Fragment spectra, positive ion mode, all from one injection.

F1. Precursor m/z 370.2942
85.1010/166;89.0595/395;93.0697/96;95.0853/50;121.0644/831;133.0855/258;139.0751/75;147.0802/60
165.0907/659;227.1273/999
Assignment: C21H40NO4+; most likely C21H36O4 as [M+NH4]+. No structure assigned. Likely class: Phenol ethers. Eluted at 5.7 min.
Peak formulas, by exact mass: 85.1010 C6H13+; 93.0697 C7H9+; 95.0853 C7H11+; 121.0644 C8H9O+; 139.0751 C8H11O2+; 147.0802 C10H11O+; 165.0907 C10H13O2+; 227.1273 C12H19O4+
Structure candidates for C21H36O4 [M+NH4]+, most likely first: CCCCCCC(C)(C)c1ccc(OCCOCCOCCO)cc1 0.29; other 0.71

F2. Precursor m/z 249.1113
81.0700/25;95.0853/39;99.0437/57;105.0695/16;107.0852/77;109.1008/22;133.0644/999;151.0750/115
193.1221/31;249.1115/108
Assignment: C14H17O4+; most likely C14H16O4 as [M+H]+. No structure assigned. Eluted at 5.8 min.
Peak formulas, by exact mass: 99.0437 C5H7O2+; 107.0852 C8H11+; 133.0644 C9H9O+; 151.0750 C9H11O2+; 249.1115 C14H17O4+ precursor

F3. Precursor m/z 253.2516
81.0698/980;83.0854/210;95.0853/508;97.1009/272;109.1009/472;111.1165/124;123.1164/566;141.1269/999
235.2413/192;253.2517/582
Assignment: Ion formula C17H33O+; adduct and structure open. Eluted at 5.8 min.
Peak formulas, by exact mass: 81.0698 C6H9+; 83.0854 C6H11+; 95.0853 C7H11+; 97.1009 C7H13+; 109.1009 C8H13+; 111.1165 C8H15+; 123.1164 C9H15+; 141.1269 C9H17O+; 235.2413 C17H31+; 253.2517 C17H33O+ precursor

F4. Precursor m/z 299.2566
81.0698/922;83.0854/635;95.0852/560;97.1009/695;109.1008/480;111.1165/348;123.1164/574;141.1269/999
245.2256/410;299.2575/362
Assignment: Ion formula C18H35O3+; adduct and structure open. Eluted at 5.8 min.
Peak formulas, by exact mass: 81.0698 C6H9+; 83.0854 C6H11+; 95.0852 C7H11+; 97.1009 C7H13+; 109.1008 C8H13+; 111.1165 C8H15+; 123.1164 C9H15+; 141.1269 C9H17O+; 245.2256 C18H29+; 299.2575 C18H35O3+ precursor

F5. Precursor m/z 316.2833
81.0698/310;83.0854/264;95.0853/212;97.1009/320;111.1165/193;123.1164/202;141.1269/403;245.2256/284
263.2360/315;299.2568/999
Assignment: Ion formula C18H38NO3+; adduct and structure open. Likely class: Fatty Acyls. Eluted at 5.8 min.
Peak formulas, by exact mass: 81.0698 C6H9+; 83.0854 C6H11+; 95.0853 C7H11+; 97.1009 C7H13+; 111.1165 C8H15+; 123.1164 C9H15+; 141.1269 C9H17O+; 245.2256 C18H29+; 263.2360 C18H31O+; 299.2568 C18H35O3+

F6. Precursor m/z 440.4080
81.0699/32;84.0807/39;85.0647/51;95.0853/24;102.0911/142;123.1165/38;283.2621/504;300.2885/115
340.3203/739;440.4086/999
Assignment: C27H54NO3+; most likely C27H53NO3 as [M+H]+. No structure assigned. Likely class: Fatty Acyls. Eluted at 5.9 min.
Peak formulas, by exact mass: 81.0699 C6H9+; 84.0807 C5H10N+; 85.0647 C5H9O+; 102.0911 C5H12NO+; 123.1165 C9H15+; 283.2621 C18H35O2+; 300.2885 C18H38NO2+; 340.3203 C21H42NO2+; 440.4086 C27H54NO3+ precursor
Structure candidates for C27H53NO3 [M+H]+, most likely first: CCCCCCCCCCCCCCCC(=O)OCCN1C(C)(C)CC(O)CC1(C)C (in silico) 0.20; other 0.80

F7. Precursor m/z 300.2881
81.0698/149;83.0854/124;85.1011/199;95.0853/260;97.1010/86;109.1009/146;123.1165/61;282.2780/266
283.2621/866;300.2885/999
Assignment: Ion formula C18H38NO2+; adduct and structure open. Eluted at 5.9 min.
Peak formulas, by exact mass: 81.0698 C6H9+; 83.0854 C6H11+; 85.1011 C6H13+; 95.0853 C7H11+; 97.1010 C7H13+; 109.1009 C8H13+; 123.1165 C9H15+; 282.2780 C18H36NO+; 283.2621 C18H35O2+; 300.2885 C18H38NO2+ precursor

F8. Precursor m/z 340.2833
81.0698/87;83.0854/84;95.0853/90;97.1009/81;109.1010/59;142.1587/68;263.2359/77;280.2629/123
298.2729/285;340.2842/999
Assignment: Ion formula C20H38NO3+; adduct and structure open. Eluted at 5.9 min.
Peak formulas, by exact mass: 81.0698 C6H9+; 83.0854 C6H11+; 95.0853 C7H11+; 97.1009 C7H13+; 109.1010 C8H13+; 142.1587 C9H20N+; 263.2359 C18H31O+; 280.2629 C18H34NO+; 298.2729 C18H36NO2+; 340.2842 C20H38NO3+ precursor

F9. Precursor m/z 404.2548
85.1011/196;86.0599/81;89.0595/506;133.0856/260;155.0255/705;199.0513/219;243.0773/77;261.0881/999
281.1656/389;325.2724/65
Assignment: Ion formula C21H39ClNO4+; adduct and structure open. Eluted at 5.9 min.
Peak formulas, by exact mass: 85.1011 C6H13+; 155.0255 C8H8ClO+; 199.0513 C10H12ClO2+; 261.0881 C12H18ClO4+; 325.2724 C20H37O3+

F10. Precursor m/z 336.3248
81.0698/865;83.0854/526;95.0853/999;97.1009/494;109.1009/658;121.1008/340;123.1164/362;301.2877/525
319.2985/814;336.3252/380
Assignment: C22H42NO+; most likely C22H41NO as [M+H]+. No structure assigned. Eluted at 5.9 min.
Peak formulas, by exact mass: 81.0698 C6H9+; 83.0854 C6H11+; 95.0853 C7H11+; 97.1009 C7H13+; 109.1009 C8H13+; 121.1008 C9H13+; 123.1164 C9H15+; 301.2877 C22H37+; 319.2985 C22H39O+; 336.3252 C22H42NO+ precursor

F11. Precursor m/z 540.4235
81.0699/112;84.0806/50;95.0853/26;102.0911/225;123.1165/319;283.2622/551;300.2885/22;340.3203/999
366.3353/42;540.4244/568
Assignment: Ion formula C31H58NO6+; adduct and structure open. Likely class: Fatty Acyls. Eluted at 5.9 min.
Peak formulas, by exact mass: 81.0699 C6H9+; 84.0806 C5H10N+; 102.0911 C5H12NO+; 123.1165 C9H15+; 283.2622 C18H35O2+; 340.3203 C21H42NO2+; 366.3353 C23H44NO2+; 540.4244 C31H58NO6+ precursor

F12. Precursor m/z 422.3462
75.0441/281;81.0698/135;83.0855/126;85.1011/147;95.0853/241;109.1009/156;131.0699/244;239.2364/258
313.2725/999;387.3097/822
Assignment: C22H48NO6+; most likely C22H44O6 as [M+NH4]+. No structure assigned. Likely class: Glycerolipids. Eluted at 6.0 min.
Peak formulas, by exact mass: 75.0441 C3H7O2+; 81.0698 C6H9+; 83.0855 C6H11+; 85.1011 C6H13+; 95.0853 C7H11+; 109.1009 C8H13+; 131.0699 C6H11O3+; 313.2725 C19H37O3+; 387.3097 C22H43O5+
Structure candidates for C22H44O6 [M+NH4]+, most likely first: [3-(2,3-dihydroxypropoxy)-2-hydroxypropyl] hexadecanoate, CCCCCCCCCCCCCCCC(=O)OCC(O)COCC(O)CO 0.44; CC(C)CCCCCCCCCCCCC(=O)OCC(O)COCC(O)CO 0.05; [2-(2,3-dihydroxypropoxy)-3-hydroxypropyl] hexadecanoate, CCCCCCCCCCCCCCCC(=O)OCC(CO)OCC(O)CO 0.04; CCCCCCCCCCCCCCCC(=O)OC(CO)COCC(O)CO (in silico) 0.03; other 0.44

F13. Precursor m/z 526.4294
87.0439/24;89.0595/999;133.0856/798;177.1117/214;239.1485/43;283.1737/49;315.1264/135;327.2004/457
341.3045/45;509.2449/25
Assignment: C27H60NO8+; most likely C27H56O8 as [M+NH4]+. No structure assigned. Likely class: Organooxygen compounds. Eluted at 6.0 min.
Peak formulas, by exact mass: 239.1485 C10H23O6+; 283.1737 C12H27O7+; 327.2004 C14H31O8+
Structure candidates for C27H56O8 [M+NH4]+, most likely first: CCCCCCCCCCCCCOCCOCCOCCOCCOCCOCCOCCO 0.19; CCCCCCCCCCCC(C)OCCOCCOCCOCCOCCOCCOCCO (in silico) 0.10; other 0.71

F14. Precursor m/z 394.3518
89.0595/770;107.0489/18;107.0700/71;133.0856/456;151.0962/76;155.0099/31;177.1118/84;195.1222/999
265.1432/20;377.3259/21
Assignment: C21H48NO5+; most likely C21H44O5 as [M+NH4]+. No structure assigned. Likely class: Organooxygen compounds. Eluted at 6.1 min.
Peak formulas, by exact mass: 107.0700 C4H11O3+; 151.0962 C6H15O4+; 195.1222 C8H19O5+
Structure candidates for C21H44O5 [M+NH4]+, most likely first: 2-[2-[2-(2-tridecoxyethoxy)ethoxy]ethoxy]ethanol, CCCCCCCCCCCCCOCCOCCOCCOCCO 0.13; 2-[2-[2-(2-tridecan-7-yloxyethoxy)ethoxy]ethoxy]ethanol, CCCCCCC(CCCCCC)OCCOCCOCCOCCO 0.06; CCCCCCCCCCCC(C)OCCOCCOCCOCCO (in silico) 0.04; other 0.77

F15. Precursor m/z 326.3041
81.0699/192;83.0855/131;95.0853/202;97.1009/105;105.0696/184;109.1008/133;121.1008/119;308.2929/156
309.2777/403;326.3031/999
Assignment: [M+H]+ of NAE 18:1, C20H39NO2. Eluted at 6.1 min.
Peak formulas, by exact mass: 81.0699 C6H9+; 83.0855 C6H11+; 95.0853 C7H11+; 97.1009 C7H13+; 105.0696 C8H9+; 109.1008 C8H13+; 121.1008 C9H13+; 308.2929 C20H38NO+; 309.2777 C20H37O2+; 326.3031 C20H40NO2+ precursor

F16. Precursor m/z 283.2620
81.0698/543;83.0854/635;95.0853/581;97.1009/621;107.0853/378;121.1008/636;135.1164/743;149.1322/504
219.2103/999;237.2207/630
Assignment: Level 3: C18H34O2 | [M+H]+ | FA 18:1 or isomer. Eluted at 6.2 min.
Peak formulas, by exact mass: 81.0698 C6H9+; 83.0854 C6H11+; 95.0853 C7H11+; 97.1009 C7H13+; 107.0853 C8H11+; 121.1008 C9H13+; 135.1164 C10H15+; 149.1322 C11H17+; 219.2103 C16H27+

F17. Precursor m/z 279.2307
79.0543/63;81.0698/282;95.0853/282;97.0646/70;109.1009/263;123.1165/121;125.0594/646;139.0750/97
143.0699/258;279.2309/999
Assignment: Tentative composition C18H31O2+. Eluted at 6.2 min.
Peak formulas, by exact mass: 79.0543 C6H7+; 81.0698 C6H9+; 95.0853 C7H11+; 97.0646 C6H9O+; 109.1009 C8H13+; 123.1165 C9H15+; 125.0594 C7H9O2+; 139.0750 C8H11O2+; 279.2309 C18H31O2+ precursor

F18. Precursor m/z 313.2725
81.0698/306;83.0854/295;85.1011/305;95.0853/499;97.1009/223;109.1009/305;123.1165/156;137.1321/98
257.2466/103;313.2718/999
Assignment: Ion formula C19H37O3+; adduct and structure open. Likely class: Glycerolipids. Eluted at 6.2 min.
Peak formulas, by exact mass: 81.0698 C6H9+; 83.0854 C6H11+; 85.1011 C6H13+; 95.0853 C7H11+; 97.1009 C7H13+; 109.1009 C8H13+; 123.1165 C9H15+; 137.1321 C10H17+; 257.2466 C16H33O2+; 313.2718 C19H37O3+ precursor

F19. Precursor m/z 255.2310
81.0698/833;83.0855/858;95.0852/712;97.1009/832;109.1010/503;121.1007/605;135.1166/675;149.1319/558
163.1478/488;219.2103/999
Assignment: Ion formula C16H31O2+; adduct and structure open. Likely class: Fatty Acyls. Eluted at 6.3 min.
Peak formulas, by exact mass: 81.0698 C6H9+; 83.0855 C6H11+; 95.0852 C7H11+; 97.1009 C7H13+; 109.1010 C8H13+; 121.1007 C9H13+; 135.1166 C10H15+; 219.2103 C16H27+

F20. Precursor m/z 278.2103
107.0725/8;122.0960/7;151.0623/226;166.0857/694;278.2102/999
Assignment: Best structure, with high confidence: 2-Ethylhexyl 4-(dimethylamino)benzoate, CCCCC(CC)COC(=O)c1ccc(N(C)C)cc1 (C17H27NO2, [M+H]+). Likely class: Benzene and substituted derivatives. Eluted at 6.3 min.
Peak formulas, by exact mass: 151.0623 C8H9NO2+•; 166.0857 C9H12NO2+ (*OC(=O)c1ccc(N(C)C)cc1); 278.2102 C17H28NO2+ precursor
Structure candidates for C17H27NO2 [M+H]+, most likely first: 2-Ethylhexyl 4-(dimethylamino)benzoate, CCCCC(CC)COC(=O)c1ccc(N(C)C)cc1 0.93; other 0.07

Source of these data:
Sample origin: Homo sapiens
Instrument: Q Exactive
Preparation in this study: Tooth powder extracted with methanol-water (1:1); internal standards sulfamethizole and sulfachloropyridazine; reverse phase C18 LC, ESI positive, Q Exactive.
This injection: method: C18 reverse phase, ESI positive, Q Exactive; extract: methanol-water (1:1); clinical group: no disease reported; material: tooth powder
Data set: phase2 1000 teeth
MassIVE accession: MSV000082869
